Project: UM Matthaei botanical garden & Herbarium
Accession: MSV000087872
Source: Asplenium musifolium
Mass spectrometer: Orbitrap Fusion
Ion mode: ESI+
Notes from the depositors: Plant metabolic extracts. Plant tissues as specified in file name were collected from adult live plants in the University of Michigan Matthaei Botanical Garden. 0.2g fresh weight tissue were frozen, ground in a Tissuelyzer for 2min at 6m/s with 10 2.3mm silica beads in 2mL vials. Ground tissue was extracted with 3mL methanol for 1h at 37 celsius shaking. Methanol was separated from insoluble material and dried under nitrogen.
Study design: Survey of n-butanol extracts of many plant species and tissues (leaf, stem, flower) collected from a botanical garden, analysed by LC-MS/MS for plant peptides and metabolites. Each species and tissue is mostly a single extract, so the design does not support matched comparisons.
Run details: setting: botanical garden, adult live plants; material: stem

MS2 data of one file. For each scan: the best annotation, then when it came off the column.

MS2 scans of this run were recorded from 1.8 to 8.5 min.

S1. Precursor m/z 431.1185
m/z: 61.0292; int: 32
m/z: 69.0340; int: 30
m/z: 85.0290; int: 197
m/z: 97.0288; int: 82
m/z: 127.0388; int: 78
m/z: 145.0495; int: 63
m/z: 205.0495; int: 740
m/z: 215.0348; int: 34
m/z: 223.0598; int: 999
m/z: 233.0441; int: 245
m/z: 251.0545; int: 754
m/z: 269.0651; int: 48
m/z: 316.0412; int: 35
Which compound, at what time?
Peaks explained: 251.0545 C12H11O6+, 233.0441 C12H9O5+, 223.0598 C11H11O5+, 205.0495 C11H9O4+, 97.0288 C5H5O2+, 85.0290 C4H5O2+. Composition C18H23O12+; not identified further. (p = 0.99). tR 3.5 min.

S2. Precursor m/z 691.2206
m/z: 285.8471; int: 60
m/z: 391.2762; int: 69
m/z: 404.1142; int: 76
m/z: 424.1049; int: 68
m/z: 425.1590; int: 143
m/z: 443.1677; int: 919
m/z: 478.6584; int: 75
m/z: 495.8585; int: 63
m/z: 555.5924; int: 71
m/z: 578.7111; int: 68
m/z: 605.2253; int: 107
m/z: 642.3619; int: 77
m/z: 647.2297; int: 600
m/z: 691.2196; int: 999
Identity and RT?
Fragment formulas: 647.2297 C30H40NaO14+, 443.1677 C22H28NaO8+. C31H40NaO16+; most likely C31H40O16 as [M+Na]+. No structure assigned. (p = 0.95). tR 4.6 min.

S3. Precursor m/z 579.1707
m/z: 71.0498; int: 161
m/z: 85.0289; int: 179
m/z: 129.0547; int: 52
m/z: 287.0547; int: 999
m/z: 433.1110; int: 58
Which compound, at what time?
Peaks explained: 433.1110 C21H21O10+, 287.0547 C15H11O6+, 85.0289 C4H5O2+, 71.0498 C4H7O+. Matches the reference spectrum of Kaempferitrin. Formula C27H30O14, ion [M+H]+, structure CC1OC(Oc2cc(O)c3c(=O)c(OC4OC(C)C(O)C(O)C4O)c(-c4ccc(O)cc4)oc3c2)C(O)C(O)C1O. Regioisomers cannot be ruled out by MS2. (Flavonoids). tR 4.4 min.

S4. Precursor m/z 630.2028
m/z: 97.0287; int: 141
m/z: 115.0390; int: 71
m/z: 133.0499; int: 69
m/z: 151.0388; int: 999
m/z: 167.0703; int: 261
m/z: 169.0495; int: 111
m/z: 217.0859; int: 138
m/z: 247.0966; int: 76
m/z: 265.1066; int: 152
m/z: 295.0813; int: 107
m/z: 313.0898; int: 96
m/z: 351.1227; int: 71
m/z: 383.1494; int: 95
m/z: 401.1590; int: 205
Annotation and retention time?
Fragment formulas: 401.1590 C22H25O7+, 265.1066 C14H17O5+, 167.0703 C9H11O3+, 151.0388 C8H7O3+. C27H36NO16+; most likely C27H32O16 as [M+NH4]+. No structure assigned. Class: Tannins. (p = 0.99). tR 4.5 min.
Candidates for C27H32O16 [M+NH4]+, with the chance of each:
- COc1cc(C(=O)OCC2(O)COC(OC3C(Oc4ccc(C(=O)O)cc4OC)OC(CO)C(O)C3O)C2O)ccc1O 0.09
- COc1cc(C(=O)OCC2OC(Oc3ccc(C(=O)O)cc3OC)C(OC3OCC(O)(CO)C3O)C(O)C2O)ccc1O (in silico) 0.04
- not listed 0.87

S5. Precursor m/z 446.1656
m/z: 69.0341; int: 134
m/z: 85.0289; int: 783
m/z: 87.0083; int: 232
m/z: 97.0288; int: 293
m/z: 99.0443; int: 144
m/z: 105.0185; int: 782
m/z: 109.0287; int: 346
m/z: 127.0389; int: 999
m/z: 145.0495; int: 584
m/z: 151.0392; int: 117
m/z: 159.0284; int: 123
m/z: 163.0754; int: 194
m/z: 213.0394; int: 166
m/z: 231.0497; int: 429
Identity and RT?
Assigned ions: 127.0389 C6H7O3+, 105.0185 C3H5O4+, 85.0289 C4H5O2+. C19H28NO11+; most likely C19H24O11 as [M+NH4]+. No structure assigned. Class: Organooxygen compounds. (p = 0.95). tR 4.5 min.
Candidates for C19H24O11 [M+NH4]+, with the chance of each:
- C=CCc1cc(OC)c(O)c(OC2OC(COC(=O)CC(=O)O)C(O)C(O)C2O)c1 (in silico) 0.11
- not listed 0.89

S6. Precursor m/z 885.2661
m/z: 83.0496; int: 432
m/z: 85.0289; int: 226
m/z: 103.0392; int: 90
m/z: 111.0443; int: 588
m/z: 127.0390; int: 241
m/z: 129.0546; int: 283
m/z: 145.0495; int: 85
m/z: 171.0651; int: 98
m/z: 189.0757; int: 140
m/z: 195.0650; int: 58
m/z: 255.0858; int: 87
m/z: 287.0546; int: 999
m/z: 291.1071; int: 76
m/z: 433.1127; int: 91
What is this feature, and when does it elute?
Fragments: 287.0546 C15H11O6+, 111.0443 C6H7O2+, 83.0496 C5H7O+. Composition C39H49O23+; not identified further. (p = 0.98). tR 4.5 min.

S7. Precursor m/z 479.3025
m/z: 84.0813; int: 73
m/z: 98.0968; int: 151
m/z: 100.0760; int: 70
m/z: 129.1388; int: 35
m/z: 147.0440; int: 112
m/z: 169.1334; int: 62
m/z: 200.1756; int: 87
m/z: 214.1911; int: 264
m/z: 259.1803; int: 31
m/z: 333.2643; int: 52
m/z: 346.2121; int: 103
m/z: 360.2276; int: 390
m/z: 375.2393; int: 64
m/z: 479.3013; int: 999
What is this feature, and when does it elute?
Peaks explained: 360.2276 C20H30N3O3+, 214.1911 C11H24N3O+. C28H39N4O3+; most likely C28H38N4O3 as [M+H]+. No structure assigned. (p = 0.98). tR 1.9 min.
Candidates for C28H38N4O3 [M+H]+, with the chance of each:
- O=C1CC(c2ccccc2)NCCCNCCCCN(C(=O)C=Cc2ccc(O)cc2)CCCN1 (in silico) 0.16
- O=C1CC(c2ccccc2)NCCCNCCCCN(C(=O)C=Cc2cccc(O)c2)CCCN1 (in silico) 0.03
- not listed 0.81

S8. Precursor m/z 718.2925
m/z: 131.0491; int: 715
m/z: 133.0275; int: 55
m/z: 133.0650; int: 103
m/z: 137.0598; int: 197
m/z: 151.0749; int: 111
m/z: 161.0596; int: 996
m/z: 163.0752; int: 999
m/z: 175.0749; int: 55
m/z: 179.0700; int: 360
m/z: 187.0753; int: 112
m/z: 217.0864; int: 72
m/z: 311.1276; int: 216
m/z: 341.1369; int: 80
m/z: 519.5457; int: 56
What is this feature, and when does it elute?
Peaks explained: 179.0700 C10H11O3+, 163.0752 C10H11O2+, 161.0596 C10H9O2+, 131.0491 C9H7O+. C32H48NO17+; most likely C32H44O17 as [M+NH4]+. No structure assigned. (p = 0.98). tR 1.9 min.
Candidates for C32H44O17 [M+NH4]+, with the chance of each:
- COc1cc(C=CCOC2OC(CO)C(O)C(O)C2O)ccc1OC(CO)C(O)c1ccc(OC2OC(CO)C(O)C(O)C2O)c(OC)c1 0.14
- COc1cc(C=CCO)ccc1OC(CO)C(OC1OC(CO)C(O)C(O)C1O)c1ccc(OC2OC(CO)C(O)C(O)C2O)c(OC)c1 (in silico) 0.03
- not listed 0.83

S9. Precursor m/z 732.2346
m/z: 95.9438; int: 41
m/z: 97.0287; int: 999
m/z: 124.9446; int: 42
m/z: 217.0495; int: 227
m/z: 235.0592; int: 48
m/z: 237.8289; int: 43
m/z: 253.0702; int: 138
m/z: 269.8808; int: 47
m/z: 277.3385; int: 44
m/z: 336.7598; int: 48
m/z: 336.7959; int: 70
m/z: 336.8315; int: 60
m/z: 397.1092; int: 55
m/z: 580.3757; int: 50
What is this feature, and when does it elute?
Main product ions: 253.0702 C12H13O6+, 235.0592 C12H11O5+, 217.0495 C12H9O4+, 97.0287 C5H5O2+. C31H42NO19+; most likely C31H38O19 as [M+NH4]+. No structure assigned. Class: Organooxygen compounds. (p = 0.96). tR 4.3 min.

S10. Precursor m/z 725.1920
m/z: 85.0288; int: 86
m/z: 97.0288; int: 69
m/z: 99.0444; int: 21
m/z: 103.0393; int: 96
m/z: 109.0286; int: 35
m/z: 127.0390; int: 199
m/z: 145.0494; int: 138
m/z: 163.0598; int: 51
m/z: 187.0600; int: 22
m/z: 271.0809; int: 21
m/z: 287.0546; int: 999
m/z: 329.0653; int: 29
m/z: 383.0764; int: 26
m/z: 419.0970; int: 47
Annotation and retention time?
Fragment formulas: 287.0546 C15H11O6+, 145.0494 C6H9O4+, 127.0390 C6H7O3+, 85.0288 C4H5O2+. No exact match. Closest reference: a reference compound, O=c1c(OC2OC(CO)C(O)C(OC3OC(CO)C(O)C(O)C3OC3OCC(O)C(O)C3O)C2O)c(-c2ccc(O)cc2)oc2cc(O)cc(O)c12 ([M+H]+ 743.2029), shifted by -18.0106 (-H2O). That gives C32H37O19+. Suggests water lost: an anhydro form, or an in-source dehydration ion of the same compound. The scaffold is a hypothesis. tR 4.7 min.

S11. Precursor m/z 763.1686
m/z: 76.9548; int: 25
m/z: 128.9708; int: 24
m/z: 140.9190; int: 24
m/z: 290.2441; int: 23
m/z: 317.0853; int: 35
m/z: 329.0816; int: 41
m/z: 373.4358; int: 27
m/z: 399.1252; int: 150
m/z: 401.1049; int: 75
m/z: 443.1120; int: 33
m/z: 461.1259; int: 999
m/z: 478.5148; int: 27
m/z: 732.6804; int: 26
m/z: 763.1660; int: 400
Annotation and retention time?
Fragment formulas: 461.1259 C17H26NaO13+, 401.1049 C15H22NaO11+, 399.1252 C16H24NaO10+, 329.0816 C21H13O4+. C32H36NaO20+; most likely C32H36O20 as [M+Na]+. No structure assigned. Class: Flavonoids. (p = 0.96). tR 4.4 min.
Candidates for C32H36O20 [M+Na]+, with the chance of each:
- CC(O)(CC(=O)O)CC(=O)OCC1OC(Oc2c(-c3ccc(O)c(O)c3)oc3cc(O)cc(O)c3c2=O)C(OC2OCC(O)(CO)C2O)C(O)C1O (in silico) 0.10
- not listed 0.90

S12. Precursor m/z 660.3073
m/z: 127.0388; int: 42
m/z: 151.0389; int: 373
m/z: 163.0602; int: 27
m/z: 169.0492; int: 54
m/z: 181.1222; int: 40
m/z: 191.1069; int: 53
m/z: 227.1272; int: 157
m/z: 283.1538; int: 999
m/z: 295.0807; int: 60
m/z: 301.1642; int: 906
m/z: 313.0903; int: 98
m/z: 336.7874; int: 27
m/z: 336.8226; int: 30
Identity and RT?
Fragment formulas: 313.0903 C14H17O8+, 301.1642 C15H25O6+, 295.0807 C14H15O7+, 283.1538 C15H23O5+, 227.1272 C12H19O4+, 151.0389 C8H7O3+. C27H50NO17+; most likely C27H46O17 as [M+NH4]+. No structure assigned. (p = 0.93). tR 4.3 min.

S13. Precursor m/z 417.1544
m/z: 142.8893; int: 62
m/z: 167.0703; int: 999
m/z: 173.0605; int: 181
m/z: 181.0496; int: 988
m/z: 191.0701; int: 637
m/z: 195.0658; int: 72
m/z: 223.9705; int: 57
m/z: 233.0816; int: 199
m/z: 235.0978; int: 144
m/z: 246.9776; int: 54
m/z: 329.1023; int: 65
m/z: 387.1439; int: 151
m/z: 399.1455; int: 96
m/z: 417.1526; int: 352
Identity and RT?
Fragment formulas: 387.1439 C21H23O7+, 233.0816 C13H13O4+, 191.0701 C11H11O3+, 181.0496 C9H9O4+, 173.0605 C11H9O2+, 167.0703 C9H11O3+. Composition C22H25O8+; not identified further. Class: Furanoid lignans. (p = 1.00). tR 4.3 min.

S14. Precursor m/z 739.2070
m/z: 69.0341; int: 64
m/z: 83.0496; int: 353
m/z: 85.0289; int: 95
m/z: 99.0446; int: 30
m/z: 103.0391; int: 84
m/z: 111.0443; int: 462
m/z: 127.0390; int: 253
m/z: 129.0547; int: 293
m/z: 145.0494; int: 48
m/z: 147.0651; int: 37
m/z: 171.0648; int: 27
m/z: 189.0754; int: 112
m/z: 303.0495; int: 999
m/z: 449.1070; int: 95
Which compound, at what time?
Fragment formulas: 303.0495 C15H11O7+, 129.0547 C6H9O3+, 111.0443 C6H7O2+, 83.0496 C5H7O+. C33H39O19+; most likely C33H38O19 as [M+H]+. No structure assigned. (p = 0.98). tR 4.6 min.

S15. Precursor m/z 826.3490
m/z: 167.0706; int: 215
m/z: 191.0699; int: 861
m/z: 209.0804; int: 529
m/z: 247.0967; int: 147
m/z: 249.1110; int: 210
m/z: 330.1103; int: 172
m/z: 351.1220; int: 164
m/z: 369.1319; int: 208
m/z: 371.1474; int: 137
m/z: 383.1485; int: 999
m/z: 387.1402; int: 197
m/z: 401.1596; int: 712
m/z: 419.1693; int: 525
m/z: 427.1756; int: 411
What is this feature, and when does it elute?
Peaks explained: 401.1596 C22H25O7+, 383.1485 C22H23O6+, 209.0804 C11H13O4+, 191.0699 C11H11O3+. C39H56NO18+; most likely C39H52O18 as [M+NH4]+. No structure assigned. (p = 0.92). tR 4.6 min.

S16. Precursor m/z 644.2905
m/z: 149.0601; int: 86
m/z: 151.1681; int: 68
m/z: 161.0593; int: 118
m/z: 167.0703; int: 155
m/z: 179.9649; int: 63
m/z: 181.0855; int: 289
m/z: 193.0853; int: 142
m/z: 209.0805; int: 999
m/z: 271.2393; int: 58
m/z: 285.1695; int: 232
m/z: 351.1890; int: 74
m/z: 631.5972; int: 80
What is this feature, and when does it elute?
Assigned ions: 285.1695 C15H25O5+, 209.0805 C11H13O4+, 193.0853 C11H13O3+, 181.0855 C10H13O3+, 167.0703 C9H11O3+, 161.0593 C10H9O2+. C30H46NO14+; most likely C30H42O14 as [M+NH4]+. No structure assigned. (p = 0.92). tR 4.4 min.

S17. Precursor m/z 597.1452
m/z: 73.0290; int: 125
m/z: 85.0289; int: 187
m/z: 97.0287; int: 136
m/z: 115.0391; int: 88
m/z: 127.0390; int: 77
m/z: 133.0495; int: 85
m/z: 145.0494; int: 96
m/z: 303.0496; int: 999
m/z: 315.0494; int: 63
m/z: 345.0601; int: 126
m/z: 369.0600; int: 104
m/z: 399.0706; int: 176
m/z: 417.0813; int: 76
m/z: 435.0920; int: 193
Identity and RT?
Fragment formulas: 435.0920 C20H19O11+, 399.0706 C20H15O9+, 345.0601 C17H13O8+, 303.0496 C15H11O7+, 97.0287 C5H5O2+, 85.0289 C4H5O2+. Composition C26H29O16+; not identified further. (p = 1.00). tR 4.4 min.

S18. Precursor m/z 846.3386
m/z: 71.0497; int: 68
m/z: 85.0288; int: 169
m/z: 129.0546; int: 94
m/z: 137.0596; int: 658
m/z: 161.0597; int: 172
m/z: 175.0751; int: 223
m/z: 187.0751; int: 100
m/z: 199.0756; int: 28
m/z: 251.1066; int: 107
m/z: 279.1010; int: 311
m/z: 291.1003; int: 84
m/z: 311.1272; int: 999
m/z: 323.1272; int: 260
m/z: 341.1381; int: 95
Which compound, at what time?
Fragment formulas: 311.1272 C19H19O4+, 279.1010 C18H15O3+, 137.0596 C8H9O2+. C38H56NO20+; most likely C38H52O20 as [M+NH4]+. No structure assigned. (p = 0.97). tR 3.9 min.

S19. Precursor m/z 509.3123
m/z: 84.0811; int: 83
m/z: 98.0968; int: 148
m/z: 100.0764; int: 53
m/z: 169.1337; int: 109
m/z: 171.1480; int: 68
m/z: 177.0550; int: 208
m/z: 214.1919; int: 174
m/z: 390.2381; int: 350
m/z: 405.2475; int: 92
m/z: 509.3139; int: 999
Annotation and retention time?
C29H41N4O4+; most likely C29H40N4O4 as [M+H]+. No structure assigned. (p = 0.98). tR 1.9 min.

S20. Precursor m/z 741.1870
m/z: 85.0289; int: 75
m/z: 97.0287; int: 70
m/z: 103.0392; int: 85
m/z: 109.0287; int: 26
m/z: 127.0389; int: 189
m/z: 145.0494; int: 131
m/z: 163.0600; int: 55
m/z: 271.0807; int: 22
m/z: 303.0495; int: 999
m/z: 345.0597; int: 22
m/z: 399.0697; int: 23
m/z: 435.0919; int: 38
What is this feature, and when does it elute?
Main product ions: 303.0495 C15H11O7+, 127.0389 C6H7O3+. C32H37O20+; most likely C32H36O20 as [M+H]+. No structure assigned. Class: Flavonoids. (p = 0.93). tR 4.5 min.

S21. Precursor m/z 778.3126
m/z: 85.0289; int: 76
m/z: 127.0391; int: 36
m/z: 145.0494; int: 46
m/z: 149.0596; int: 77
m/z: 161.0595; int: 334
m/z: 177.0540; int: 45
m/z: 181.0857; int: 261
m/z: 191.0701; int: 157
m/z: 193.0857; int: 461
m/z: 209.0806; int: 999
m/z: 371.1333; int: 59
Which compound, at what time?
Peaks explained: 209.0806 C11H13O4+, 193.0857 C11H13O3+, 191.0701 C11H11O3+, 181.0857 C10H13O3+, 161.0595 C10H9O2+, 149.0596 C9H9O2+. C34H52NO19+; most likely C34H48O19 as [M+NH4]+. No structure assigned. (p = 0.98). tR 3.8 min.

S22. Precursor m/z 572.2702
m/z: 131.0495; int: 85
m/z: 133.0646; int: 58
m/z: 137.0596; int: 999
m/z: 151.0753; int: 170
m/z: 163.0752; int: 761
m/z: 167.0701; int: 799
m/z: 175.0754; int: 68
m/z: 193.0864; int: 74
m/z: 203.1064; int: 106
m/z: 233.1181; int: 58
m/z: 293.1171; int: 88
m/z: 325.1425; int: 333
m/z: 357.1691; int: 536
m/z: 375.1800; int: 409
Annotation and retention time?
Peaks explained: 375.1800 C21H27O6+, 167.0701 C9H11O3+, 163.0752 C10H11O2+, 137.0596 C8H9O2+. C27H42NO12+; most likely C27H38O12 as [M+NH4]+. No structure assigned. Class: Lignan glycosides. (p = 1.00). tR 4.1 min.
Candidates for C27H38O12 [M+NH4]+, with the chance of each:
- COc1cc(CC(COC2OC(CO)C(O)C(O)C2O)C(CO)Cc2cc(OC)c(O)c(OC)c2)ccc1O (in silico) 0.11
- COc1cc(CC(CO)C(COC2OC(CO)C(O)C(O)C2O)Cc2cc(OC)c(O)c(OC)c2)ccc1O (in silico) 0.06
- not listed 0.83

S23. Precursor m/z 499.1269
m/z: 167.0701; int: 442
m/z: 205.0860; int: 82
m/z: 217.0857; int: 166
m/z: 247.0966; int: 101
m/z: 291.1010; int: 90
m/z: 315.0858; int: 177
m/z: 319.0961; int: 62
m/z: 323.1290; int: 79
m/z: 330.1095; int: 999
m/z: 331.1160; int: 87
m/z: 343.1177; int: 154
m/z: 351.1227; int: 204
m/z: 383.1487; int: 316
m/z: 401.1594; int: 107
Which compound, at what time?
Composition C22H27O11S+; not identified further. Another ion of the same compound would help confirm this. (p = 0.92). tR 4.3 min.

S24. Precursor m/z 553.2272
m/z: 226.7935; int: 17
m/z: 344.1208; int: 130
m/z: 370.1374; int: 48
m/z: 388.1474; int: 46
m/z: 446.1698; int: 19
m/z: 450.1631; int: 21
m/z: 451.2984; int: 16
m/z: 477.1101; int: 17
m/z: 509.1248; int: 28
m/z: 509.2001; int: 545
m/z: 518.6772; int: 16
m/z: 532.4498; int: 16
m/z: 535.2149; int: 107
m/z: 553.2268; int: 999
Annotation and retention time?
Main product ions: 509.2001 C24H30N4NaO7+, 344.1208 C15H19N3NaO5+. C26H34N4NaO8+; most likely C26H34N4O8 as [M+Na]+. No structure assigned. (p = 0.97). tR 4.1 min.

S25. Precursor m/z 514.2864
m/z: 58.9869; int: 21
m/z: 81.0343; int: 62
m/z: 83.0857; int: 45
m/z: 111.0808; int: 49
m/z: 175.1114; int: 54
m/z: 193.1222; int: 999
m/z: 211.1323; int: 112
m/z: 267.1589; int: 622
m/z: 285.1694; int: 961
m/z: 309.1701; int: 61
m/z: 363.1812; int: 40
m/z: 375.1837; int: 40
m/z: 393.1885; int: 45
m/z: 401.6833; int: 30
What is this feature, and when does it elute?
Main product ions: 267.1589 C15H23O4+, 211.1323 C12H19O3+, 193.1222 C12H17O2+, 175.1114 C12H15O+, 111.0808 C7H11O+, 81.0343 C5H5O+. C22H44NO12+; most likely C22H40O12 as [M+NH4]+. No structure assigned. (p = 0.90). tR 4.6 min.

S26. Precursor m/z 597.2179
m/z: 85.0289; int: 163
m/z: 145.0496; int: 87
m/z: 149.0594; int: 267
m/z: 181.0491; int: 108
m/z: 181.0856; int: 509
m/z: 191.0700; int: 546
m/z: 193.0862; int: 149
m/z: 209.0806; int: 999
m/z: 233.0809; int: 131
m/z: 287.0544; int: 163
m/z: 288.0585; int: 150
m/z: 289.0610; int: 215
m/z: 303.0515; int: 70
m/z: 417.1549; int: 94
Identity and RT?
Composition C28H37O14+; not identified further. (p = 1.00). tR 4.6 min.

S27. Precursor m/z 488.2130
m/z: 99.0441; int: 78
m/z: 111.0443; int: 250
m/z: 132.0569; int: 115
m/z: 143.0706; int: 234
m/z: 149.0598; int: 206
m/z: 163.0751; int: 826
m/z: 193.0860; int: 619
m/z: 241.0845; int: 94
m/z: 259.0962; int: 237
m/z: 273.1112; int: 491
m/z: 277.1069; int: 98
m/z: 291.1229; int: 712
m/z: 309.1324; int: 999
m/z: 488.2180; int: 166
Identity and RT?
Fragments: 309.1324 C16H21O6+, 291.1229 C16H19O5+, 193.0860 C11H13O3+, 163.0751 C10H11O2+. C22H34NO11+; most likely C22H30O11 as [M+NH4]+. No structure assigned. (p = 0.99). tR 4.3 min.

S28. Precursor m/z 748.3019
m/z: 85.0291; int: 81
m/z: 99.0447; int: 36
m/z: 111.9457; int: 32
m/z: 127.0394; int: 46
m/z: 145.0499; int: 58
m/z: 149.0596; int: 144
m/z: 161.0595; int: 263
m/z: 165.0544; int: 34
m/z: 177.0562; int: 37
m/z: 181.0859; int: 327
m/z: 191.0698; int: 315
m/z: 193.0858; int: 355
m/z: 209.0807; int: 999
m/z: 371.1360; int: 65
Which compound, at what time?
Fragments: 209.0807 C11H13O4+, 193.0858 C11H13O3+. C33H50NO18+; most likely C33H46O18 as [M+NH4]+. No structure assigned. (p = 0.99). tR 3.8 min.

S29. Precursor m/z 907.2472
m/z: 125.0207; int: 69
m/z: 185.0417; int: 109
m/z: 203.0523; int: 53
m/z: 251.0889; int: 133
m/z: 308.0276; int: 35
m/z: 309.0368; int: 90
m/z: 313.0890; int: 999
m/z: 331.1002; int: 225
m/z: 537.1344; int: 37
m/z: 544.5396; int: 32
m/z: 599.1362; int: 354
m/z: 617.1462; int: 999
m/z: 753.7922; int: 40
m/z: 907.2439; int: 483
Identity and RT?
Main product ions: 617.1462 C27H30NaO15+, 599.1362 C27H28NaO14+, 331.1002 C12H20NaO9+, 313.0890 C12H18NaO8+. C39H48NaO23+; most likely C39H48O23 as [M+Na]+. No structure assigned. Class: Flavonoids. (p = 0.95). tR 4.5 min.
